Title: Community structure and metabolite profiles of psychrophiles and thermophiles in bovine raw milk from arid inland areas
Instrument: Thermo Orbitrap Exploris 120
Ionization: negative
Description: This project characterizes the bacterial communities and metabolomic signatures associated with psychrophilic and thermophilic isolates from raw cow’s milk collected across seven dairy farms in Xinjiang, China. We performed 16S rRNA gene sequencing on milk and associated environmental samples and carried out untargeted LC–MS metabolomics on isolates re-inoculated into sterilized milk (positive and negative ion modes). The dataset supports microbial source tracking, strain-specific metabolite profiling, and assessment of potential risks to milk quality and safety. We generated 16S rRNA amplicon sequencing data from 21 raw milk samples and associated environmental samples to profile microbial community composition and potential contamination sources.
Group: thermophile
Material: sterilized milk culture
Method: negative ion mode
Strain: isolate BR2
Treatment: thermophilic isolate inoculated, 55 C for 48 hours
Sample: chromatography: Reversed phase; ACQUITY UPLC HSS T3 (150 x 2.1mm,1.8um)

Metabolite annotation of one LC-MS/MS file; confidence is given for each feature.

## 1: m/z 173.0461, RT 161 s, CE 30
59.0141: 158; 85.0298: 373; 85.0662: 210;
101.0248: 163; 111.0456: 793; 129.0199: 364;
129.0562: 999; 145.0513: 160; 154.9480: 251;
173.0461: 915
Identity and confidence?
Ion formula C7H9O5-; adduct and structure open.
Assigned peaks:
m/z 59.0141 C2H3O2-
m/z 85.0298 C4H5O2-
m/z 85.0662 C5H9O-
m/z 101.0248 C4H5O3-
m/z 111.0456 C6H7O2-
m/z 129.0199 C5H5O4-
m/z 129.0562 C6H9O3-
m/z 145.0513 C6H9O4-
m/z 173.0461 C7H9O5- (precursor)

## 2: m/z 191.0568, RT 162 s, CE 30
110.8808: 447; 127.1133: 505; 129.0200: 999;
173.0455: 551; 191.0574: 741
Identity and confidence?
Ion formula C7H11O6-; adduct and structure open.
Assigned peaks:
m/z 129.0200 C5H5O4-
m/z 173.0455 C7H9O5-
m/z 191.0574 C7H11O6- (precursor)

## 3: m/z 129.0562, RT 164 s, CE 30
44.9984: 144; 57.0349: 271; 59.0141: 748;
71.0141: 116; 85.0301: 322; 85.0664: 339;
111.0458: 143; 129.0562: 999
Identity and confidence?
Ion formula C6H9O3-; adduct and structure open.
Assigned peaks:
m/z 44.9984 CHO2-
m/z 57.0349 C3H5O-
m/z 59.0141 C2H3O2-
m/z 71.0141 C3H3O2-
m/z 85.0301 C4H5O2-
m/z 85.0664 C5H9O-
m/z 111.0458 C6H7O2-
m/z 129.0562 C6H9O3- (precursor)

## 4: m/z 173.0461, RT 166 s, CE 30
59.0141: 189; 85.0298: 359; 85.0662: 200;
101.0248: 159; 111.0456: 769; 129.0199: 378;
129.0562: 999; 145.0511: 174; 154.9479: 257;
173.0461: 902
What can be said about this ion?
Ion formula C7H9O5-; adduct and structure open.
Assigned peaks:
m/z 59.0141 C2H3O2-
m/z 85.0298 C4H5O2-
m/z 85.0662 C5H9O-
m/z 101.0248 C4H5O3-
m/z 111.0456 C6H7O2-
m/z 129.0199 C5H5O4-
m/z 129.0562 C6H9O3-
m/z 145.0511 C6H9O4-
m/z 173.0461 C7H9O5- (precursor)

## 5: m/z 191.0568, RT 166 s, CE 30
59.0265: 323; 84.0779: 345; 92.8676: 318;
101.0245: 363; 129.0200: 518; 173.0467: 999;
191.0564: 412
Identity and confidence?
Ion formula C7H11O6-; adduct and structure open.
Assigned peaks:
m/z 101.0245 C4H5O3-
m/z 129.0200 C5H5O4-
m/z 173.0467 C7H9O5-
m/z 191.0564 C7H11O6- (precursor)

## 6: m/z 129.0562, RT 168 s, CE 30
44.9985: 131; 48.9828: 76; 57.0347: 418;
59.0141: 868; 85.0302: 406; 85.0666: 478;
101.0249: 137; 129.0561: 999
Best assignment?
Ion formula C6H9O3-; adduct and structure open.
Assigned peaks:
m/z 44.9985 CHO2-
m/z 57.0347 C3H5O-
m/z 59.0141 C2H3O2-
m/z 85.0302 C4H5O2-
m/z 85.0666 C5H9O-
m/z 101.0249 C4H5O3-
m/z 129.0561 C6H9O3- (precursor)

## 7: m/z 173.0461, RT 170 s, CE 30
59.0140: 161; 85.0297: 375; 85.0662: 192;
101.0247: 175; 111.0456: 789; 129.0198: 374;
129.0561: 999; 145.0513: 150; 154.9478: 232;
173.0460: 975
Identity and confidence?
Ion formula C7H9O5-; adduct and structure open.
Assigned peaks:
m/z 59.0140 C2H3O2-
m/z 85.0297 C4H5O2-
m/z 85.0662 C5H9O-
m/z 101.0247 C4H5O3-
m/z 111.0456 C6H7O2-
m/z 129.0198 C5H5O4-
m/z 129.0561 C6H9O3-
m/z 145.0513 C6H9O4-
m/z 173.0460 C7H9O5- (precursor)

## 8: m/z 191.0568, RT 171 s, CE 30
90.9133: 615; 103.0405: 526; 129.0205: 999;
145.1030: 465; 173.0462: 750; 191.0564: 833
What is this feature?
Ion formula C7H11O6-; adduct and structure open.
Assigned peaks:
m/z 103.0405 C4H7O3-
m/z 129.0205 C5H5O4-
m/z 173.0462 C7H9O5-
m/z 191.0564 C7H11O6- (precursor)

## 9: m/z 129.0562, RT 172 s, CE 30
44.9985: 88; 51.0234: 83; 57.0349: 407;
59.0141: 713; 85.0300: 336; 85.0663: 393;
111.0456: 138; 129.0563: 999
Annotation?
Ion formula C6H9O3-; adduct and structure open.
Assigned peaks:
m/z 44.9985 CHO2-
m/z 51.0234 C4H3-
m/z 57.0349 C3H5O-
m/z 59.0141 C2H3O2-
m/z 85.0300 C4H5O2-
m/z 85.0663 C5H9O-
m/z 111.0456 C6H7O2-
m/z 129.0563 C6H9O3- (precursor)

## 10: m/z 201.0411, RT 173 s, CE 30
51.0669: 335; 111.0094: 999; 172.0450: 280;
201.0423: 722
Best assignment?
Ion formula C8H9O6-; adduct and structure open.
Ranked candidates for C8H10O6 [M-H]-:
6,9-dihydroxy-2,3,6,9-tetrahydro-1,4-dioxecine-5,10-dione, O=C1OCCOC(=O)C(O)C=CC1O (0.14)
2-[2-(2-ethoxy-2-oxoethyl)-3-oxooxiran-2-yl]acetic acid, CCOC(=O)CC1(CC(=O)O)OC1=O (0.05)
Ethyl aconitate, CCOC(=O)C=C(CC(=O)O)C(=O)O (0.05)
none of these (0.76)
Assigned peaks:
m/z 111.0094 C5H3O3-
m/z 201.0423 C8H9O6- (precursor)

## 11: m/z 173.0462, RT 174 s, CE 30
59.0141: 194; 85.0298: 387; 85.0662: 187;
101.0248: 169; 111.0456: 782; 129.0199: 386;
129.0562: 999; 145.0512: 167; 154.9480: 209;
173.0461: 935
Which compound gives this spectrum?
Ion formula C7H9O5-; adduct and structure open. Co-elutes with 8, which gives this ion as a fragment: possibly formed in the source.
Assigned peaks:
m/z 59.0141 C2H3O2-
m/z 85.0298 C4H5O2-
m/z 85.0662 C5H9O-
m/z 101.0248 C4H5O3-
m/z 111.0456 C6H7O2-
m/z 129.0199 C5H5O4-
m/z 129.0562 C6H9O3-
m/z 145.0512 C6H9O4-
m/z 173.0461 C7H9O5- (precursor)

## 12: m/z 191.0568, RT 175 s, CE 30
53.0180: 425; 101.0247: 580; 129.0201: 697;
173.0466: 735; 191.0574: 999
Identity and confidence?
Ion formula C7H11O6-; adduct and structure open.
Assigned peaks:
m/z 101.0247 C4H5O3-
m/z 129.0201 C5H5O4-
m/z 173.0466 C7H9O5-
m/z 191.0574 C7H11O6- (precursor)

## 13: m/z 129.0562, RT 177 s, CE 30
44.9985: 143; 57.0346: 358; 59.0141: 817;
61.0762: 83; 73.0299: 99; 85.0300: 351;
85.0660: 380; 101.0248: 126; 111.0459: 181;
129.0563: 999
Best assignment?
Ion formula C6H9O3-; adduct and structure open.
Assigned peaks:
m/z 44.9985 CHO2-
m/z 57.0346 C3H5O-
m/z 59.0141 C2H3O2-
m/z 73.0299 C3H5O2-
m/z 85.0300 C4H5O2-
m/z 85.0660 C5H9O-
m/z 101.0248 C4H5O3-
m/z 111.0459 C6H7O2-
m/z 129.0563 C6H9O3- (precursor)

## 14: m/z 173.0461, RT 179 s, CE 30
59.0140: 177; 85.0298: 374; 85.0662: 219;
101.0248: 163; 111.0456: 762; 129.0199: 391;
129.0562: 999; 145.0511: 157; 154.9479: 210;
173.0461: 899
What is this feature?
Ion formula C7H9O5-; adduct and structure open.
Assigned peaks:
m/z 59.0140 C2H3O2-
m/z 85.0298 C4H5O2-
m/z 85.0662 C5H9O-
m/z 101.0248 C4H5O3-
m/z 111.0456 C6H7O2-
m/z 129.0199 C5H5O4-
m/z 129.0562 C6H9O3-
m/z 145.0511 C6H9O4-
m/z 173.0461 C7H9O5- (precursor)

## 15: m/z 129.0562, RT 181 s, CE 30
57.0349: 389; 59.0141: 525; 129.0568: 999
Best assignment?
Ion formula C6H9O3-; adduct and structure open.
Assigned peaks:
m/z 57.0349 C3H5O-
m/z 59.0141 C2H3O2-
m/z 129.0568 C6H9O3- (precursor)

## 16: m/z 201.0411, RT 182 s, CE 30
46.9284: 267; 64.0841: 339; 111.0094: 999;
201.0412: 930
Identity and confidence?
Ion formula C8H9O6-; adduct and structure open.
Ranked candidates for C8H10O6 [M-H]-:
6,9-dihydroxy-2,3,6,9-tetrahydro-1,4-dioxecine-5,10-dione, O=C1OCCOC(=O)C(O)C=CC1O (0.26)
2-[2-(2-ethoxy-2-oxoethyl)-3-oxooxiran-2-yl]acetic acid, CCOC(=O)CC1(CC(=O)O)OC1=O (0.06)
Ethyl aconitate, CCOC(=O)C=C(CC(=O)O)C(=O)O (0.06)
none of these (0.62)
Assigned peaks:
m/z 111.0094 C5H3O3-
m/z 201.0412 C8H9O6- (precursor)

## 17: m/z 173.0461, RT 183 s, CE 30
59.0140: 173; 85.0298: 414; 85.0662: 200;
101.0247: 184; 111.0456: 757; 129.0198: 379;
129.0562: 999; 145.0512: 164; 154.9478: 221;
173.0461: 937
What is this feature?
Ion formula C7H9O5-; adduct and structure open.
Assigned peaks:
m/z 59.0140 C2H3O2-
m/z 85.0298 C4H5O2-
m/z 85.0662 C5H9O-
m/z 101.0247 C4H5O3-
m/z 111.0456 C6H7O2-
m/z 129.0198 C5H5O4-
m/z 129.0562 C6H9O3-
m/z 145.0512 C6H9O4-
m/z 173.0461 C7H9O5- (precursor)

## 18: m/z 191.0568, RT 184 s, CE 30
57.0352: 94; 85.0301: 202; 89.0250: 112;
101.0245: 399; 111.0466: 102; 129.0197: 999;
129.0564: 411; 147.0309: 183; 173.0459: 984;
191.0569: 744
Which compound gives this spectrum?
Ion formula C7H11O6-; adduct and structure open.
Assigned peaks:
m/z 57.0352 C3H5O-
m/z 85.0301 C4H5O2-
m/z 89.0250 C3H5O3-
m/z 101.0245 C4H5O3-
m/z 129.0197 C5H5O4-
m/z 129.0564 C6H9O3-
m/z 147.0309 C5H7O5-
m/z 173.0459 C7H9O5-
m/z 191.0569 C7H11O6- (precursor)

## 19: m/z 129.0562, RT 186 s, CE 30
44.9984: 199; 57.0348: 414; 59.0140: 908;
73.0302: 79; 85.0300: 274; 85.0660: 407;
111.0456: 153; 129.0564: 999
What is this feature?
Ion formula C6H9O3-; adduct and structure open.
Assigned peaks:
m/z 44.9984 CHO2-
m/z 57.0348 C3H5O-
m/z 59.0140 C2H3O2-
m/z 73.0302 C3H5O2-
m/z 85.0300 C4H5O2-
m/z 85.0660 C5H9O-
m/z 111.0456 C6H7O2-
m/z 129.0564 C6H9O3- (precursor)

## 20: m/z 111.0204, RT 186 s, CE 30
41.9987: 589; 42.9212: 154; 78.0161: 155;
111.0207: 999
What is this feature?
Ion formula C4H3N2O2-; adduct and structure open.
Assigned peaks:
m/z 41.9987 CNO-
m/z 111.0207 C4H3N2O2- (precursor)

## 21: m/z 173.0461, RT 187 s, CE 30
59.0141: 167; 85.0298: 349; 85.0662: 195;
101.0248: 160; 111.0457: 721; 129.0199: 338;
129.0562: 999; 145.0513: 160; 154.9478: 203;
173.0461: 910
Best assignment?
Ion formula C7H9O5-; adduct and structure open.
Assigned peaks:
m/z 59.0141 C2H3O2-
m/z 85.0298 C4H5O2-
m/z 85.0662 C5H9O-
m/z 101.0248 C4H5O3-
m/z 111.0457 C6H7O2-
m/z 129.0199 C5H5O4-
m/z 129.0562 C6H9O3-
m/z 145.0513 C6H9O4-
m/z 173.0461 C7H9O5- (precursor)

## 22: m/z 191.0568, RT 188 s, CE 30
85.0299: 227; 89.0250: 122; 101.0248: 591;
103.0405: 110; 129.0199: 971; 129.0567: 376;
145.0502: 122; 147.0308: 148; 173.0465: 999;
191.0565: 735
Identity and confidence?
Ion formula C7H11O6-; adduct and structure open.
Assigned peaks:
m/z 85.0299 C4H5O2-
m/z 89.0250 C3H5O3-
m/z 101.0248 C4H5O3-
m/z 103.0405 C4H7O3-
m/z 129.0199 C5H5O4-
m/z 129.0567 C6H9O3-
m/z 145.0502 C6H9O4-
m/z 147.0308 C5H7O5-
m/z 173.0465 C7H9O5-
m/z 191.0565 C7H11O6- (precursor)

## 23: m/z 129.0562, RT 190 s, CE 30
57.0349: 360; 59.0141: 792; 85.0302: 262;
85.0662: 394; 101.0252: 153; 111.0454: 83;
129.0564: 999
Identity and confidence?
Ion formula C6H9O3-; adduct and structure open.
Assigned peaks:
m/z 57.0349 C3H5O-
m/z 59.0141 C2H3O2-
m/z 85.0302 C4H5O2-
m/z 85.0662 C5H9O-
m/z 101.0252 C4H5O3-
m/z 111.0454 C6H7O2-
m/z 129.0564 C6H9O3- (precursor)

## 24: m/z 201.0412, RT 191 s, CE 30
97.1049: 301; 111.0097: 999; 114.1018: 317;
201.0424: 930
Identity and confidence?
Ion formula C8H9O6-; adduct and structure open.
Ranked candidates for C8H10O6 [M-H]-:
Ethyl aconitate, CCOC(=O)C=C(CC(=O)O)C(=O)O (0.13)
COC(=O)C1C2OC2C(O)C2OC21O (0.04)
ethyl 5-(dioxiran-3-yl)-3,5-dioxopentanoate, CCOC(=O)CC(=O)CC(=O)C1OO1 (0.04)
none of these (0.79)
Assigned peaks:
m/z 111.0097 C5H3O3-
m/z 201.0424 C8H9O6- (precursor)

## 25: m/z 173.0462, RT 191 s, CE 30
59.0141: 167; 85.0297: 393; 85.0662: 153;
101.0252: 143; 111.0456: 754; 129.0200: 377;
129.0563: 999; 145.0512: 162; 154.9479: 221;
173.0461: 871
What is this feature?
Ion formula C7H9O5-; adduct and structure open.
Assigned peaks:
m/z 59.0141 C2H3O2-
m/z 85.0297 C4H5O2-
m/z 85.0662 C5H9O-
m/z 101.0252 C4H5O3-
m/z 111.0456 C6H7O2-
m/z 129.0200 C5H5O4-
m/z 129.0563 C6H9O3-
m/z 145.0512 C6H9O4-
m/z 173.0461 C7H9O5- (precursor)

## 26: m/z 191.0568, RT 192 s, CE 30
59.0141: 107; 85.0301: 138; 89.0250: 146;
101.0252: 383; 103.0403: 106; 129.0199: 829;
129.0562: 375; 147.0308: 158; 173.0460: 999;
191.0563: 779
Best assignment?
Ion formula C7H11O6-; adduct and structure open.
Assigned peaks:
m/z 59.0141 C2H3O2-
m/z 85.0301 C4H5O2-
m/z 89.0250 C3H5O3-
m/z 101.0252 C4H5O3-
m/z 103.0403 C4H7O3-
m/z 129.0199 C5H5O4-
m/z 129.0562 C6H9O3-
m/z 147.0308 C5H7O5-
m/z 173.0460 C7H9O5-
m/z 191.0563 C7H11O6- (precursor)

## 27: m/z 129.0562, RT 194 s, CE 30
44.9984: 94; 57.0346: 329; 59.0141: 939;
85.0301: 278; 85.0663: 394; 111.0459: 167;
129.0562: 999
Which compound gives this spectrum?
Ion formula C6H9O3-; adduct and structure open.
Assigned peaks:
m/z 44.9984 CHO2-
m/z 57.0346 C3H5O-
m/z 59.0141 C2H3O2-
m/z 85.0301 C4H5O2-
m/z 85.0663 C5H9O-
m/z 111.0459 C6H7O2-
m/z 129.0562 C6H9O3- (precursor)

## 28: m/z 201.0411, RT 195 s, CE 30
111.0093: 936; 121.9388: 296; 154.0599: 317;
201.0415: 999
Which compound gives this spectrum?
Ion formula C8H9O6-; adduct and structure open.
Ranked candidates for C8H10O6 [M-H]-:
Ethyl aconitate, CCOC(=O)C=C(CC(=O)O)C(=O)O (0.14)
COC(=O)C1C2OC2C(O)C2OC21O (0.04)
none of these (0.82)
Assigned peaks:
m/z 111.0093 C5H3O3-
m/z 201.0415 C8H9O6- (precursor)

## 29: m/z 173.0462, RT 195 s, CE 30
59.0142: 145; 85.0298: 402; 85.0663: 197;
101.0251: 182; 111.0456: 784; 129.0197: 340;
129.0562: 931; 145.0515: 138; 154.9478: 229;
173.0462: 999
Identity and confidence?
Ion formula C7H9O5-; adduct and structure open. Possibly an in-source product of 26.
Assigned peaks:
m/z 59.0142 C2H3O2-
m/z 85.0298 C4H5O2-
m/z 85.0663 C5H9O-
m/z 101.0251 C4H5O3-
m/z 111.0456 C6H7O2-
m/z 129.0197 C5H5O4-
m/z 129.0562 C6H9O3-
m/z 145.0515 C6H9O4-
m/z 173.0462 C7H9O5- (precursor)

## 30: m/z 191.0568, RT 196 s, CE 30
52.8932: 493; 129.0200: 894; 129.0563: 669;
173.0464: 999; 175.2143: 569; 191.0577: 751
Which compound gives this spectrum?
Ion formula C7H11O6-; adduct and structure open.
Assigned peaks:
m/z 129.0200 C5H5O4-
m/z 129.0563 C6H9O3-
m/z 173.0464 C7H9O5-
m/z 191.0577 C7H11O6- (precursor)
